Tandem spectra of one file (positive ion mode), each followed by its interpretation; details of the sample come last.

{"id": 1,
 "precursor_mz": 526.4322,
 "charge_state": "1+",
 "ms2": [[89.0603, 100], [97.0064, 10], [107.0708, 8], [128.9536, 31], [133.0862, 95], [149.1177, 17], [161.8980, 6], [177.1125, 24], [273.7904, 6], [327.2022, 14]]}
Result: Ion C27H60NO8+, likely [M+NH4]+ of C27H56O8; structure open. Class: Organooxygen compounds. Elutes at 7.3 min. CE 27.5.
Possible structures for C27H56O8 [M+NH4]+ (probability): CCCCCCCCCCCCCOCCOCCOCCOCCOCCOCCOCCO, p=0.27; CC(C)CCCCCCCCCCOCCOCCOCCOCCOCCOCCOCCO, p=0.07; CCCCCCCCCCCC(C)OCCOCCOCCOCCOCCOCCOCCO (in silico), p=0.04; other, p=0.62
Peak formulas, by exact mass: 107.0708 C4H11O3+; 149.1177 C7H17O3+; 327.2022 C14H31O8+

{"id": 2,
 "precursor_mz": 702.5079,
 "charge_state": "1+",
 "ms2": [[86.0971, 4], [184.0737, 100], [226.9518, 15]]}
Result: Level 3: PC 30:2 | C38H72NO8P | [M+H]+. Elutes at 7.5 min. CE 27.5.
Peak formulas, by exact mass: 86.0971 C5H12N+; 184.0737 C5H15NO4P+

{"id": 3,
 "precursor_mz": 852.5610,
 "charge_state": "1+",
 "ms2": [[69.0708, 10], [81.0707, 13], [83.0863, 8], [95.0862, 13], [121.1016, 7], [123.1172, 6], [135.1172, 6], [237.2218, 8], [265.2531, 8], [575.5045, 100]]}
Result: PI 34:2, C43H79O13P, [M+NH4]+; phosphatidylinositol by its class-specific fragments. Elutes at 7.9 min. CE 27.5.
Peak formulas, by exact mass: 69.0708 C5H9+; 81.0707 C6H9+; 83.0863 C6H11+; 95.0862 C7H11+; 121.1016 C9H13+; 123.1172 C9H15+; 135.1172 C10H15+; 237.2218 C16H29O+; 265.2531 C18H33O+; 575.5045 C37H67O4+

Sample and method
Organism or sample type: Homo sapiens
Acquired on: Thermo Q Exactive Orbitrap
Method: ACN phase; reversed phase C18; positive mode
Time: day 12
Treatment: adipogenic differentiation cocktail
Strain: TERT-hWA
Extract: ACN phase
Material: Adipocyte spheroids
Project: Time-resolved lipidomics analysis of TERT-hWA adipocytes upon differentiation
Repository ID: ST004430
